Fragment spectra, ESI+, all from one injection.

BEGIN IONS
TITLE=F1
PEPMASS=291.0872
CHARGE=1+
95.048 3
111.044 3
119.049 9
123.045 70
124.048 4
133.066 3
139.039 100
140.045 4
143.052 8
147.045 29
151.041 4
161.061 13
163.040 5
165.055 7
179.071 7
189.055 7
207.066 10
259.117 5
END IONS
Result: epicatechin, C15H14O6, [M+H]+, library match (level 2). SMILES c1c(C2Oc3cc(O)cc(O)c3CC2O)ccc(O)c1O Alternative with the same formula: 3`,4,4`,5,7-Pentahydroxyflavan (Oc1cc(O)c2c(c1)OC(c1ccc(O)c(O)c1)CC2O). RT = 1.5 min.
Peak formulas, by exact mass: 111.044 C6H7O2+ (loss of C9H8O4) | 119.049 C8H7O+ (loss of C7H8O5) | 123.045 C7H7O2+ (loss of C8H8O4) | 133.066 C9H9O+ (loss of C6H6O5) | 139.039 C7H7O3+ (loss of C8H8O3) | 147.045 C9H7O2+ (loss of C6H8O4) | 161.061 C10H9O2+ (loss of C5H6O4) | 163.040 C9H7O3+ (loss of C6H8O3) | 165.055 C9H9O3+ (loss of C6H6O3) | 179.071 C10H11O3+ (loss of C5H4O3) | 189.055 C11H9O3+ (loss of C4H6O3) | 207.066 C11H11O4+ (loss of C4H4O2)

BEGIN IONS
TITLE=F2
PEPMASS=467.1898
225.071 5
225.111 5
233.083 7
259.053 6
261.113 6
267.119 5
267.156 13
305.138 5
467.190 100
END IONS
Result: No confident match or formula. RT = 1.9 min

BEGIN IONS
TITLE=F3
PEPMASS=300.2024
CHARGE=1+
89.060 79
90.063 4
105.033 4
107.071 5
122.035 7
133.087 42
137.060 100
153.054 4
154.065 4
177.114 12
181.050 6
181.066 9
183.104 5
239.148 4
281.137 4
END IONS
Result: Hexaethylene glycol, OCCOCCOCCOCCOCCOCCO; C12H26O7, [M+NH4]+. No standard was run. Likely class: Organooxygen compounds. Confidence 0.93. RT = 2.1 min.
Peak formulas, by exact mass: 89.060 C4H9O2+ from *CCOCCO | 105.033 C7H5O+ (loss of C5H25NO6) | 107.071 C4H11O3+ from *OCCOCCO | 133.087 C6H13O3+ from *CCOCCOCCO | 137.060 C8H9O2+ (loss of C4H21NO5) | 153.054 C8H9O3+ (loss of C4H21NO4)
Ranked candidates for C12H26O7 [M+NH4]+: Hexaethylene glycol, OCCOCCOCCOCCOCCOCCO, p=93% | other, p=7%

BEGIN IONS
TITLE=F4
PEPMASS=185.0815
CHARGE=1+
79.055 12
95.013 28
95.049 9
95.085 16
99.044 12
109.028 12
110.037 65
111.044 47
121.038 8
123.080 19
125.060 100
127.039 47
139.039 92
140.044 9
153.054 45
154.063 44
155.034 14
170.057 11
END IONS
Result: Ion formula C9H13O4+; adduct and structure open. Likely class: Phenols. Confidence 1.00. RT = 2.2 min.
Peak formulas, by exact mass: 79.055 C6H7+ (loss of C3H6O4) | 95.013 C5H3O2+ (loss of C4H10O2) | 95.049 C6H7O+ (loss of C3H6O3) | 95.085 C7H11+ (loss of C2H2O4) | 99.044 C5H7O2+ (loss of C4H6O2) | 109.028 C6H5O2+ (loss of C3H8O2) | 110.037 C6H6O2+• | 111.044 C6H7O2+ (loss of C3H6O2) | 123.080 C8H11O+ (loss of CH2O3) | 125.060 C7H9O2+ (loss of C2H4O2) | 127.039 C6H7O3+ (loss of C3H6O) | 139.039 C7H7O3+ (loss of C2H6O) | 153.054 C8H9O3+ (loss of CH4O) | 154.063 C8H10O3+• | 155.034 C7H7O4+ (loss of C2H6)

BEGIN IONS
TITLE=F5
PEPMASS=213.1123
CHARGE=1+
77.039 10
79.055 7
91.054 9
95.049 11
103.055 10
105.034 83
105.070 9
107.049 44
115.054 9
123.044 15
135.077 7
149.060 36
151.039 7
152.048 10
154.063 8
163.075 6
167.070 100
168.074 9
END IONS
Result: Ion formula C11H17O4+; adduct and structure open. Confidence 0.99. RT = 2.4 min.
Peak formulas, by exact mass: 77.039 C6H5+ (loss of C5H12O4) | 79.055 C6H7+ (loss of C5H10O4) | 91.054 C7H7+ (loss of C4H10O4) | 95.049 C6H7O+ (loss of C5H10O3) | 103.055 C8H7+ (loss of C3H10O4) | 105.034 C7H5O+ (loss of C4H12O3) | 105.070 C8H9+ (loss of C3H8O4) | 107.049 C7H7O+ (loss of C4H10O3) | 115.054 C9H7+ (loss of C2H10O4) | 123.044 C7H7O2+ (loss of C4H10O2) | 149.060 C9H9O2+ (loss of C2H8O2) | 151.039 C8H7O3+ (loss of C3H10O) | 167.070 C9H11O3+ (loss of C2H6O)

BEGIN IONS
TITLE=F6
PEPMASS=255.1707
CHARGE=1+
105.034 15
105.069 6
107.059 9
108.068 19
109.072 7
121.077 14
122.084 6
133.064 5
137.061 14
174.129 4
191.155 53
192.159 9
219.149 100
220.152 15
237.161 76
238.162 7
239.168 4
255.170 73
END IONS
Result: Ion formula C13H23N2O3+; adduct and structure open. Confidence 0.98. RT = 2.5 min.
Peak formulas, by exact mass: 105.034 C7H5O+ (loss of C6H18N2O2) | 105.069 C8H9+ (loss of C5H14N2O3) | 108.068 C6H8N2+• | 121.077 C7H9N2+ (loss of C6H14O3) | 133.064 C9H9O+ (loss of C4H14N2O2) | 137.061 C8H9O2+ (loss of C5H14N2O) | 174.129 C12H16N+ (loss of CH7NO3) | 191.155 C12H19N2+ (loss of CH2O2 + H2O) | 219.149 C13H19N2O+ (loss of 2 H2O) | 237.161 C13H21N2O2+ (loss of H2O) | 255.170 C13H23N2O3+ (precursor)
Ranked candidates for C13H22N2O3 [M+H]+: O=C(O)CCCCCCCCC(O)c1cnc[nH]1 (in silico), p=11% | other, p=89%

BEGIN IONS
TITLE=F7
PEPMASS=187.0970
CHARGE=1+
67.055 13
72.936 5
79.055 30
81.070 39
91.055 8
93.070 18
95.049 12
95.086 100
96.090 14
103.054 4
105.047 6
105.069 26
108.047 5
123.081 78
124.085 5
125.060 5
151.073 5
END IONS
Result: Ion C9H15O4+, likely [M+H]+ of C9H14O4; structure open. Confidence 0.99. RT = 2.6 min.
Peak formulas, by exact mass: 67.055 C5H7+ (loss of C4H8O4) | 79.055 C6H7+ (loss of C3H8O4) | 81.070 C6H9+ (loss of C3H6O4) | 91.055 C7H7+ (loss of C2H8O4) | 93.070 C7H9+ (loss of C2H6O4) | 95.049 C6H7O+ (loss of C3H8O3) | 95.086 C7H11+ (loss of C2H4O4) | 103.054 C8H7+ (loss of CH8O4) | 123.081 C8H11O+ (loss of CH2O2 + H2O) | 125.060 C7H9O2+ (loss of C2H6O2)

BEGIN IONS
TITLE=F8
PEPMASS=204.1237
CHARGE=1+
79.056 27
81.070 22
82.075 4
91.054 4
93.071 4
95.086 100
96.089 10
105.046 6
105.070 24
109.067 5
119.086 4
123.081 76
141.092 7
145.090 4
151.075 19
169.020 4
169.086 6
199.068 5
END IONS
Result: Ion C9H18NO4+, likely [M+NH4]+ of C9H14O4; structure open. Confidence 0.98. RT = 2.7 min.
Peak formulas, by exact mass: 81.070 C6H9+ (loss of C3H9NO4) | 91.054 C7H7+ (loss of C2H11NO4) | 93.071 C7H9+ (loss of C2H9NO4) | 95.086 C7H11+ (loss of C2H7NO4) | 105.070 C8H9+ (loss of CH9NO4) | 123.081 C8H11O+ (loss of CH7NO3) | 141.092 C8H13O2+ (loss of CH5NO2) | 151.075 C9H11O2+ (loss of 2 H2O + NH3) | 169.086 C9H13O3+ (loss of H2O + NH3)

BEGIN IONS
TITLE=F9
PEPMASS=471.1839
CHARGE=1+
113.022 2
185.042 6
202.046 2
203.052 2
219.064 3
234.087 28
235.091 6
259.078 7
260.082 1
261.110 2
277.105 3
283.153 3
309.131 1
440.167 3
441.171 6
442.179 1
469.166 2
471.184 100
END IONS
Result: Ion C20H32NaO11+, likely [M+Na]+ of C20H32O11; structure open. Confidence 0.98. RT = 2.8 min.
Peak formulas, by exact mass: 113.022 C3H6NaO3+ | 185.042 C6H10NaO5+ | 219.064 C10H12NaO4+ | 234.087 C11H15NaO4+• | 259.078 C18H11O2+ | 261.110 C13H18NaO4+ | 277.105 C13H18NaO5+ (loss of C7H14O6) | 283.153 C13H24NaO5+ (loss of C7H8O6) | 309.131 C14H22NaO6+ (loss of C6H10O5) | 440.167 C19H29NaO10+• | 471.184 C20H32NaO11+ (precursor)
Ranked candidates for C20H32O11 [M+Na]+: COc1cc(CCCO)cc(OC)c1OC(CO)COC1OC(CO)C(O)C(O)C1O (in silico), p=16% | COc1cc(OC(CO)COC2OC(CO)C(O)C(O)C2O)c(OC)cc1CCCO, p=8% | other, p=76%

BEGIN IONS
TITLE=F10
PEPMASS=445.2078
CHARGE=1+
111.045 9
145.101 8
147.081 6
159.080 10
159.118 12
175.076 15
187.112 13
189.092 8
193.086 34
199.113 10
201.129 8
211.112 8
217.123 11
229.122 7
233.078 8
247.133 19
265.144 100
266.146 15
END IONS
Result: C21H32O10, [M+H]+, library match (level 2). SMILES C12(C)CC(OC3OC(CO)C(O)C(O)C3O)CC(C)(CO1)C2(O)C=CC(C)=CC(=O)O Isomers are not excluded. RT = 2.9 min.
Peak formulas, by exact mass: 111.045 C6H7O2+ | 145.101 C11H13+ | 147.081 C10H11O+ | 159.080 C11H11O+ | 159.118 C12H15+ | 175.076 C11H11O2+ | 187.112 C13H15O+ | 189.092 C12H13O2+ | 193.086 C11H13O3+ | 199.113 C14H15O+ | 201.129 C14H17O+ | 211.112 C15H15O+ | 217.123 C14H17O2+ | 229.122 C15H17O2+ | 247.133 C15H19O3+ (loss of C6H14O7) | 265.144 C15H21O4+ (loss of C6H12O6)

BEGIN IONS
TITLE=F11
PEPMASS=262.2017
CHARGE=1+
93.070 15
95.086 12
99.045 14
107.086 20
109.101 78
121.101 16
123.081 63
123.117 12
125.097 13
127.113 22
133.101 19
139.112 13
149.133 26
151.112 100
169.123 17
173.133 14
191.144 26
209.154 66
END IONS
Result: Ion C13H28NO4+, likely [M+NH4]+ of C13H24O4; structure open. Confidence 0.96. RT = 3.3 min.
Peak formulas, by exact mass: 93.070 C7H9+ (loss of C6H19NO4) | 95.086 C7H11+ (loss of C6H17NO4) | 99.045 C5H7O2+ (loss of C8H21NO2) | 107.086 C8H11+ (loss of C5H17NO4) | 109.101 C8H13+ (loss of C5H15NO4) | 121.101 C9H13+ (loss of C4H15NO4) | 123.081 C8H11O+ (loss of C5H17NO3) | 123.117 C9H15+ (loss of C4H13NO4) | 125.097 C8H13O+ (loss of C5H15NO3) | 127.113 C8H15O+ (loss of C5H13NO3) | 139.112 C9H15O+ (loss of C4H13NO3) | 149.133 C11H17+ (loss of C2H11NO4) | 151.112 C10H15O+ (loss of C3H13NO3) | 169.123 C10H17O2+ (loss of C3H11NO2) | 173.133 C13H17+ (loss of H11NO4) | 191.144 C13H19O+ (loss of H9NO3) | 209.154 C13H21O2+ (loss of 2 H2O + NH3)
Ranked candidates for C13H24O4 [M+NH4]+: CC(=O)CCC(O)C1(C)CCC(C(C)(C)O)O1, p=11% | other, p=89%

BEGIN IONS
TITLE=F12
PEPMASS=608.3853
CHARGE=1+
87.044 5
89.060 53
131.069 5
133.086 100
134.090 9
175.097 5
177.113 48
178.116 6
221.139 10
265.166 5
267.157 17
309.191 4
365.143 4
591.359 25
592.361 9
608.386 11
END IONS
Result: Tentative: HO-PEG13-OH (C26H54O14, [M+NH4]+), OCCOCCOCCOCCOCCOCCOCCOCCOCCOCCOCCOCCOCCO, or a close isomer. RT = 3.4 min.
Peak formulas, by exact mass: 87.044 C4H7O2+ | 89.060 C4H9O2+ | 133.086 C6H13O3+ | 177.113 C8H17O4+ | 221.139 C10H21O5+ | 265.166 C12H25O6+ | 309.191 C14H29O7+ | 608.386 C26H58NO14+ (precursor)

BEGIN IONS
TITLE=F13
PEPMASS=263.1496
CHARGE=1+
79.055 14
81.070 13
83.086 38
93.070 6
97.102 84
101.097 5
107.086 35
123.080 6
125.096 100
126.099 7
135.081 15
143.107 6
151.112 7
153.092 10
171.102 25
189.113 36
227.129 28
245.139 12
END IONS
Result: C12H22O6, [M+H]+: MG 9:1;O2 or an isomer (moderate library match). RT = 3.4 min.
Peak formulas, by exact mass: 79.055 C6H7+ (loss of C6H16O6) | 81.070 C6H9+ (loss of C6H14O6) | 83.086 C6H11+ (loss of C6H12O6) | 93.070 C7H9+ (loss of C5H14O6) | 97.102 C7H13+ (loss of C5H10O6) | 107.086 C8H11+ (loss of C4H12O6) | 125.096 C8H13O+ (loss of C4H10O5) | 135.081 C9H11O+ (loss of C3H12O5) | 143.107 C8H15O2+ (loss of C4H8O4) | 153.092 C9H13O2+ (loss of C3H10O4) | 171.102 C9H15O3+ (loss of C3H8O3) | 189.113 C9H17O4+ (loss of C3H6O2) | 227.129 C12H19O4+ (loss of 2 H2O) | 245.139 C12H21O5+ (loss of H2O)

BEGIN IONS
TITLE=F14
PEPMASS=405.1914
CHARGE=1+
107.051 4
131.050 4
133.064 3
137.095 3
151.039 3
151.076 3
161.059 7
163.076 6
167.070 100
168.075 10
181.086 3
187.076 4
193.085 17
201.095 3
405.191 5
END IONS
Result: Ion formula C22H29O7+; adduct and structure open. Confidence 1.00. RT = 3.5 min.
Peak formulas, by exact mass: 131.050 C9H7O+ | 163.076 C10H11O2+ | 167.070 C9H11O3+ | 187.076 C12H11O2+ | 405.191 C22H29O7+ (precursor)

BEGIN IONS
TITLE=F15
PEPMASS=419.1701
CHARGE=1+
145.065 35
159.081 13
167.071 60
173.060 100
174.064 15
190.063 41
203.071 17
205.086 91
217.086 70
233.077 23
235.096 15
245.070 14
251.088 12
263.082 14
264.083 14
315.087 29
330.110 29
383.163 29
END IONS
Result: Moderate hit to syringaresinol, c1c(C2OCC3C(c4cc(OC)c(O)c(OC)c4)OCC23)cc(OC)c(O)c1OC; C22H26O8 as [M+H]+. The formula is firmer than the structure. RT = 3.5 min.
Peak formulas, by exact mass: 145.065 C10H9O+ | 159.081 C11H11O+ | 167.071 C9H11O3+ | 173.060 C11H9O2+ | 190.063 C11H10O3+• | 203.071 C12H11O3+ | 205.086 C12H13O3+ | 217.086 C13H13O3+ | 235.096 C13H15O4+ (loss of C9H12O4) | 315.087 C17H15O6+ (loss of C5H12O2) | 330.110 C18H18O6+•

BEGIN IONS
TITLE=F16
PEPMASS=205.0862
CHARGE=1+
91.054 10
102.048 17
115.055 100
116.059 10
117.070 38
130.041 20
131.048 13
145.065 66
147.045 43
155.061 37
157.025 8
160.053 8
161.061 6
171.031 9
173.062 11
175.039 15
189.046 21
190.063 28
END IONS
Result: Ion formula C12H13O3+; adduct and structure open. Confidence 1.00. RT = 3.5 min.
Peak formulas, by exact mass: 91.054 C7H7+ (loss of C5H6O3) | 115.055 C9H7+ (loss of C3H6O3) | 117.070 C9H9+ (loss of C3H4O3) | 145.065 C10H9O+ (loss of C2H4O2) | 147.045 C9H7O2+ (loss of C3H6O) | 161.061 C10H9O2+ (loss of C2H4O) | 175.039 C10H7O3+ (loss of C2H6) | 190.063 C11H10O3+•

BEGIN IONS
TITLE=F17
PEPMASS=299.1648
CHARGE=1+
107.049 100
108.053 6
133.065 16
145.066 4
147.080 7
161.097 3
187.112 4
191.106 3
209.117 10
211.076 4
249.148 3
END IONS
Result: Ion formula C19H23O3+; adduct and structure open. Confidence 1.00. RT = 3.6 min.
Peak formulas, by exact mass: 107.049 C7H7O+ (loss of C12H16O2) | 133.065 C9H9O+ (loss of C10H14O2) | 145.066 C10H9O+ (loss of C9H14O2) | 147.080 C10H11O+ (loss of C9H12O2) | 209.117 C12H17O3+ (loss of C7H6) | 211.076 C14H11O2+ (loss of C5H12O)

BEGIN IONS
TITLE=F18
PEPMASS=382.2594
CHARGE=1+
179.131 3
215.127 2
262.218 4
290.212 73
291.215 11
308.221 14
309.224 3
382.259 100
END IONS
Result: Ion C21H36NO5+, likely [M+H]+ of C21H35NO5; structure open. Confidence 0.88. RT = 4.0 min.
Peak formulas, by exact mass: 262.218 C17H28NO+ (loss of C4H8O4) | 290.212 C18H28NO2+ (loss of C3H8O3) | 308.221 C18H30NO3+ (loss of C3H6O2) | 382.259 C21H36NO5+ (precursor)

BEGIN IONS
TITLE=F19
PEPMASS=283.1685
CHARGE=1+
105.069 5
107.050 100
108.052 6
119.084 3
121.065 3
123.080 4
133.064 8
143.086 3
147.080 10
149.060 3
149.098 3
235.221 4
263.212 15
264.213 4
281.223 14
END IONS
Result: Ion formula C19H23O2+; adduct and structure open. Confidence 0.97. RT = 4.1 min.
Peak formulas, by exact mass: 107.050 C7H7O+ (loss of C12H16O) | 123.080 C8H11O+ (loss of C11H12O) | 133.064 C9H9O+ (loss of C10H14O) | 147.080 C10H11O+ (loss of C9H12O)
Ranked candidates for C19H24O3 [M+H-H2O]+: Centrolobol, Oc1ccc(CCCCC(O)CCc2ccc(O)cc2)cc1, p=12% | other, p=88%

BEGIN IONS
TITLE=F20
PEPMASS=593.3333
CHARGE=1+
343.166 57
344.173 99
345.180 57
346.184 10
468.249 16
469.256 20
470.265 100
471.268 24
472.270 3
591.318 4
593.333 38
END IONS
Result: Ion C33H45N4O6+, likely [M+H]+ of C33H44N4O6; structure open. Confidence 0.99. RT = 4.1 min.
Peak formulas, by exact mass: 343.166 C19H23N2O4+ | 344.173 C19H24N2O4+• | 345.180 C14H25N4O6+ | 468.249 C26H34N3O5+ (loss of C7H11NO) | 470.265 C26H36N3O5+ (loss of C7H9NO) | 593.333 C33H45N4O6+ (precursor)
Ranked candidates for C33H44N4O6 [M+H]+: Urobilinogen, CCC1=C(C)C(Cc2[nH]c(Cc3[nH]c(CC4NC(=O)C(C)=C4CC)c(C)c3CCC(=O)O)c(CCC(=O)O)c2C)NC1=O, p=49% | CCC1=C(C)C(Cc2[nH]c(Cc3[nH]c(CC4NC(=O)C(CC)=C4C)c(C)c3CCC(=O)O)c(CCC(=O)O)c2C)NC1=O, p=3% | CCC=C(C)C(Cc1[nH]c(C=C2N=C(CC3NC(=O)C(C)=C3CC)C(C)=C2CCC(=O)O)c(CCC(=O)O)c1C)NC=O, p=3% | other, p=45%

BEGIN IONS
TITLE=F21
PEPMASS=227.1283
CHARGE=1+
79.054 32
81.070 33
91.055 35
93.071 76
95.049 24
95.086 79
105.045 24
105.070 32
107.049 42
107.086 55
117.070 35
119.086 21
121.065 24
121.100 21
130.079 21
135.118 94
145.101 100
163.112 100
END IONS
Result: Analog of Dihydroactinidiolide (CC1(C)CCCC2(C)OC(=O)C=C12); mass difference +46.0055, +CH2O2. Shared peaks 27, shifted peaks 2. That gives C12H18O4 ([M+H]+). Treat the relationship as a lead only. RT = 4.1 min.
Peak formulas, by exact mass: 79.054 C6H7+ (loss of C6H12O4) | 81.070 C6H9+ (loss of C6H10O4) | 91.055 C7H7+ (loss of C5H12O4) | 93.071 C7H9+ (loss of C5H10O4) | 95.049 C6H7O+ (loss of C6H12O3) | 95.086 C7H11+ (loss of C5H8O4) | 105.070 C8H9+ (loss of C4H10O4) | 107.049 C7H7O+ (loss of C5H12O3) | 107.086 C8H11+ (loss of C4H8O4) | 117.070 C9H9+ (loss of C3H10O4) | 119.086 C9H11+ (loss of C3H8O4) | 121.065 C8H9O+ (loss of C4H10O3) | 130.079 C10H10+• | 135.118 C10H15+ (loss of C2H4O4) | 145.101 C11H13+ (loss of CH6O4) | 163.112 C11H15O+ (loss of CH2O2 + H2O)

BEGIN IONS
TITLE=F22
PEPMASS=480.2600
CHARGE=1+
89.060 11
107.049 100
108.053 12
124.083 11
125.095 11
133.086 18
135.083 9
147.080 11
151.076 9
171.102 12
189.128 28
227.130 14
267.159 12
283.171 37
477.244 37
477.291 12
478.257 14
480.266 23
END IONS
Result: Ion C25H38NO8+, likely [M+NH4]+ of C25H34O8; structure open. Confidence 0.93. RT = 4.2 min.
Peak formulas, by exact mass: 89.060 C4H9O2+ | 107.049 C7H7O+ | 133.086 C6H13O3+ | 151.076 C9H11O2+ | 171.102 C9H15O3+ | 189.128 C13H17O+ | 227.130 C12H19O4+ | 267.159 C15H23O4+ | 283.171 C19H23O2+ (loss of C6H15NO6) | 480.266 C25H38NO8+ (precursor)
Ranked candidates for C25H34O8 [M+NH4]+: OCC1OC(OC(CCCCc2ccc(O)cc2)CCc2ccc(O)cc2)C(O)C(O)C1O, p=22% | OCC1OC(Oc2ccc(CCCCC(O)CCc3ccc(O)cc3)cc2)C(O)C(O)C1O, p=8% | other, p=70%

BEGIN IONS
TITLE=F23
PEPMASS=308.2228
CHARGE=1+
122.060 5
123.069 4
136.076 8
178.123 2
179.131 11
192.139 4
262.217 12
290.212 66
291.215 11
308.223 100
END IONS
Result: Ion C18H30NO3+, likely [M+H]+ of C18H29NO3; structure open. Confidence 1.00. RT = 4.2 min.
Peak formulas, by exact mass: 122.060 C7H8NO+ (loss of C11H22O2) | 136.076 C8H10NO+ (loss of C10H20O2) | 179.131 C11H17NO+• | 192.139 C12H18NO+ (loss of C6H12O2) | 262.217 C17H28NO+ (loss of CH2O2) | 290.212 C18H28NO2+ (loss of H2O) | 308.223 C18H30NO3+ (precursor)

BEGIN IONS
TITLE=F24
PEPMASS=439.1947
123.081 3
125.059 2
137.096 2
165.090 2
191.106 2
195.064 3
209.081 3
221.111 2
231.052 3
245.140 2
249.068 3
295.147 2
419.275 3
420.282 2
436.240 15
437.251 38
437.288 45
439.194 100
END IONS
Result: No confident match or formula. RT = 4.3 min

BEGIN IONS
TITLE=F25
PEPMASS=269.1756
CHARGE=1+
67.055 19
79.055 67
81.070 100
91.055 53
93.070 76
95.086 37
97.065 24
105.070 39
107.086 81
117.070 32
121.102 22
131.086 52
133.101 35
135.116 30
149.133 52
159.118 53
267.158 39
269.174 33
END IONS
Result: Ion formula C15H25O4+; adduct and structure open. Confidence 1.00. RT = 4.5 min.
Peak formulas, by exact mass: 79.055 C6H7+ (loss of C9H18O4) | 81.070 C6H9+ (loss of C9H16O4) | 91.055 C7H7+ (loss of C8H18O4) | 93.070 C7H9+ (loss of C8H16O4) | 95.086 C7H11+ (loss of C8H14O4) | 97.065 C6H9O+ (loss of C9H16O3) | 105.070 C8H9+ (loss of C7H16O4) | 107.086 C8H11+ (loss of C7H14O4) | 117.070 C9H9+ (loss of C6H16O4) | 121.102 C9H13+ (loss of C6H12O4) | 131.086 C10H11+ (loss of C5H14O4) | 133.101 C10H13+ (loss of C5H12O4) | 149.133 C11H17+ (loss of C4H8O4) | 159.118 C12H15+ (loss of C3H10O4) | 269.174 C15H25O4+ (precursor)

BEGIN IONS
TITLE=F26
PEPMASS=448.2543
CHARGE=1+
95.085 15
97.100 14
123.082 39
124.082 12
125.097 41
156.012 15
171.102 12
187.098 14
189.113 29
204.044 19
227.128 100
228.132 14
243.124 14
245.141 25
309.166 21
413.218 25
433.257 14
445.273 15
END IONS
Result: Ion formula C21H38NO9+; adduct and structure open. Confidence 0.96. RT = 4.6 min.
Peak formulas, by exact mass: 123.082 C8H11O+ | 125.097 C8H13O+ | 171.102 C9H15O3+ | 187.098 C9H15O4+ | 189.113 C9H17O4+ | 227.128 C12H19O4+ | 243.124 C12H19O5+ | 245.141 C15H19NO2+• | 413.218 C21H33O8+ (loss of H2O + NH3)

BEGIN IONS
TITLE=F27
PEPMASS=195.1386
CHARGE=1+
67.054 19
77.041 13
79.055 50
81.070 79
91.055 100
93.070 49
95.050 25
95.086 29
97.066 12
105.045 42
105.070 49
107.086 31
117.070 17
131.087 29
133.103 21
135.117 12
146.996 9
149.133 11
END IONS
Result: Ion formula C12H19O2+; adduct and structure open. Confidence 1.00. RT = 4.6 min.
Peak formulas, by exact mass: 67.054 C5H7+ (loss of C7H12O2) | 79.055 C6H7+ (loss of C6H12O2) | 81.070 C6H9+ (loss of C6H10O2) | 91.055 C7H7+ (loss of C5H12O2) | 93.070 C7H9+ (loss of C5H10O2) | 95.050 C6H7O+ (loss of C6H12O) | 95.086 C7H11+ (loss of C5H8O2) | 97.066 C6H9O+ (loss of C6H10O) | 105.070 C8H9+ (loss of C4H10O2) | 107.086 C8H11+ (loss of C4H8O2) | 117.070 C9H9+ (loss of C3H10O2) | 131.087 C10H11+ (loss of C2H8O2) | 133.103 C10H13+ (loss of C2H6O2) | 135.117 C10H15+ (loss of C2H4O2) | 149.133 C11H17+ (loss of CH2O2)

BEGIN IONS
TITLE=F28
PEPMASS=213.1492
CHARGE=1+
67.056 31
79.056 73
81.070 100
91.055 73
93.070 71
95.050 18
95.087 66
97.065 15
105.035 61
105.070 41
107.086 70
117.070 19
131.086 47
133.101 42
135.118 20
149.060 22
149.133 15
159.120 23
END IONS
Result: Ion formula C12H21O3+; adduct and structure open. Confidence 1.00. RT = 4.6 min.
Peak formulas, by exact mass: 79.056 C6H7+ (loss of C6H14O3) | 81.070 C6H9+ (loss of C6H12O3) | 91.055 C7H7+ (loss of C5H14O3) | 93.070 C7H9+ (loss of C5H12O3) | 95.050 C6H7O+ (loss of C6H14O2) | 95.087 C7H11+ (loss of C5H10O3) | 97.065 C6H9O+ (loss of C6H12O2) | 105.070 C8H9+ (loss of C4H12O3) | 107.086 C8H11+ (loss of C4H10O3) | 117.070 C9H9+ (loss of C3H12O3) | 131.086 C10H11+ (loss of C2H10O3) | 133.101 C10H13+ (loss of C2H8O3) | 135.118 C10H15+ (loss of C2H6O3) | 149.133 C11H17+ (loss of CH2O2 + H2O)
Ranked candidates for C12H22O4 [M+H-H2O]+: Dodecanedioic acid, O=C(O)CCCCCCCCCCC(=O)O, p=13% | other, p=87%

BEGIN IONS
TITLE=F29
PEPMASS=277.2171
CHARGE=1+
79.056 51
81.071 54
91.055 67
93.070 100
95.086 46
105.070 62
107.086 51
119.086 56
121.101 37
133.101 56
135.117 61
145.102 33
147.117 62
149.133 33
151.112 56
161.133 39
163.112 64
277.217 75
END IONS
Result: Ion formula C18H29O2+; adduct and structure open. Confidence 1.00. RT = 4.7 min.
Peak formulas, by exact mass: 81.071 C6H9+ (loss of C12H20O2) | 91.055 C7H7+ (loss of C11H22O2) | 93.070 C7H9+ (loss of C11H20O2) | 95.086 C7H11+ (loss of C11H18O2) | 105.070 C8H9+ (loss of C10H20O2) | 107.086 C8H11+ (loss of C10H18O2) | 119.086 C9H11+ (loss of C9H18O2) | 121.101 C9H13+ (loss of C9H16O2) | 133.101 C10H13+ (loss of C8H16O2) | 135.117 C10H15+ (loss of C8H14O2) | 145.102 C11H13+ (loss of C7H16O2) | 147.117 C11H15+ (loss of C7H14O2) | 149.133 C11H17+ (loss of C7H12O2) | 151.112 C10H15O+ (loss of C8H14O) | 161.133 C12H17+ (loss of C6H12O2) | 163.112 C11H15O+ (loss of C7H14O) | 277.217 C18H29O2+ (precursor)

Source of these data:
Sample origin: Homo sapiens
Acquired on: impact
Extract: methanol-water (1:1)
Clinical group: healthy
Method: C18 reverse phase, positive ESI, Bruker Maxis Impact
Material: feces
Dataset: SEED Grants - - Fecal
Repository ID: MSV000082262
